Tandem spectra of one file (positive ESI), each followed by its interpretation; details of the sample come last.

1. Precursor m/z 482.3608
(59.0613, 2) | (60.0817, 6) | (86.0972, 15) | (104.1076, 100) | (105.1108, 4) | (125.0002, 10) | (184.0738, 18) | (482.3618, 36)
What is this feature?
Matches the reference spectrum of LPC O-16:0: C24H52NO6P, ion [M+H]+. Branching and the place of the chain on the backbone are not determined. (ether lysophosphatidylcholine). RT 4.5 min.
Fragment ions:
m/z 60.0817 C3H10N+
m/z 86.0972 C5H12N+
m/z 104.1076 C5H14NO+
m/z 125.0002 C2H6O4P+
m/z 482.3618 C24H53NO6P+ precursor

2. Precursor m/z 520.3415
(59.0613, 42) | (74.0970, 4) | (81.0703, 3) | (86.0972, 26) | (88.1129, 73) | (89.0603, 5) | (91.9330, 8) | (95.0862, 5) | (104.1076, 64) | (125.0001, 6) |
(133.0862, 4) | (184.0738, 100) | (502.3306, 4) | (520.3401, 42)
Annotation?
Fragments are those of a lysophosphatidylcholine. Mass fits LPC 18:2, C26H50NO7P, as [M+H]+. RT 4.7 min.
Fragment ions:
m/z 86.0972 C5H12N+
m/z 88.1129 C5H14N+
m/z 95.0862 C7H11+
m/z 104.1076 C5H14NO+
m/z 125.0001 C2H6O4P+
m/z 502.3306 C26H49NO6P+
m/z 520.3401 C26H51NO7P+ precursor

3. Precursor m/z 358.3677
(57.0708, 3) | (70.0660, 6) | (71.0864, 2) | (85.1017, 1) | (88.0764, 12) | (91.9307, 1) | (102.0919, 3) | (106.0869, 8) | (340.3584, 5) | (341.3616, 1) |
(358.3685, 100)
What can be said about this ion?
Composition C22H48NO2+; not identified further. RT 4.8 min.
Fragment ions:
m/z 57.0708 C4H9+
m/z 71.0864 C5H11+
m/z 85.1017 C6H13+
m/z 340.3584 C22H46NO+
m/z 358.3685 C22H48NO2+ precursor

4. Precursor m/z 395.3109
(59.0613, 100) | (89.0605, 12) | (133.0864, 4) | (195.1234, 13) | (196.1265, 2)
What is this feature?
Composition C19H43N2O6+; not identified further. This ion alone may not settle the call. RT 4.5 min.
Fragment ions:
m/z 59.0613 C2H7N2+
m/z 89.0605 C4H9O2+
m/z 195.1234 C8H19O5+

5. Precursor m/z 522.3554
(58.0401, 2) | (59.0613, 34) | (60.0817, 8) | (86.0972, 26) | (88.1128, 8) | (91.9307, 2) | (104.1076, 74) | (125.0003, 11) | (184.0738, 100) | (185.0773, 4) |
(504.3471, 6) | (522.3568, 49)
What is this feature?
lysophosphatidylcholine; LPC 18:1; C26H52NO7P; [M+H]+. RT 4.5 min.
Fragment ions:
m/z 60.0817 C3H10N+
m/z 86.0972 C5H12N+
m/z 88.1128 C5H14N+
m/z 104.1076 C5H14NO+
m/z 125.0003 C2H6O4P+
m/z 504.3471 C26H51NO6P+
m/z 522.3568 C26H53NO7P+ precursor

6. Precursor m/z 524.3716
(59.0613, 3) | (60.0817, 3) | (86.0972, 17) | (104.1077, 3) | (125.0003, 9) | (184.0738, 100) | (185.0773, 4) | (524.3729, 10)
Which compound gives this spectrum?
lysophosphatidylcholine; LPC 18:0; C26H54NO7P; [M+H]+. RT 4.6 min.
Fragment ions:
m/z 86.0972 C5H12N+
m/z 125.0003 C2H6O4P+
m/z 524.3729 C26H55NO7P+ precursor

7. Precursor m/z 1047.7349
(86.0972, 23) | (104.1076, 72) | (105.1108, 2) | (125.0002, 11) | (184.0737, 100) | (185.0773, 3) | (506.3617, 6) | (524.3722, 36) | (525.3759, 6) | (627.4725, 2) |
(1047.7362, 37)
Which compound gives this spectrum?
Composition C52H109N2O14P2+; not identified further. Class: Glycerophospholipids. RT 4.9 min.
Fragment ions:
m/z 86.0972 C5H12N+
m/z 104.1076 C5H14NO+
m/z 1047.7362 C52H109N2O14P2+ precursor

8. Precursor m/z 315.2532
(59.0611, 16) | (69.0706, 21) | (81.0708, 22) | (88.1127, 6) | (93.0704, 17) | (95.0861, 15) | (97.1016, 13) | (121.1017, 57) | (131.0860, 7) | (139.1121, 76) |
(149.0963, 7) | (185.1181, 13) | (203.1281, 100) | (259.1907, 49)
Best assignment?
C18H34O4, seen as [M+H]+. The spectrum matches Dibutyl sebacate, CCCCOC(=O)CCCCCCCCC(=O)OCCCC (MSI level 2). Compound class: Fatty Acyls. RT 4.5 min.
Fragment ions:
m/z 69.0706 C5H9+
m/z 81.0708 C6H9+
m/z 93.0704 C7H9+
m/z 95.0861 C7H11+
m/z 97.1016 C7H13+
m/z 121.1017 C9H13+
m/z 131.0860 C10H11+
m/z 139.1121 C9H15O+
m/z 149.0963 C10H13O+
m/z 185.1181 C10H17O3+
m/z 203.1281 C10H19O4+
m/z 259.1907 C14H27O4+ (piece *OC(=O)CCCCCCCCC(=O)OCCCC)

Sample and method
Sample origin: Homo sapiens
MS platform: Q-Exactive
Study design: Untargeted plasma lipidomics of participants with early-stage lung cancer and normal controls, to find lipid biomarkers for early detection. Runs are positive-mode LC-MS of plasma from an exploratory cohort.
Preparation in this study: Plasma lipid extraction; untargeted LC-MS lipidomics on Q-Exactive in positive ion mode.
Method: positive mode LC-MS, Q-Exactive
Material: plasma
Clinical group: normal control
Data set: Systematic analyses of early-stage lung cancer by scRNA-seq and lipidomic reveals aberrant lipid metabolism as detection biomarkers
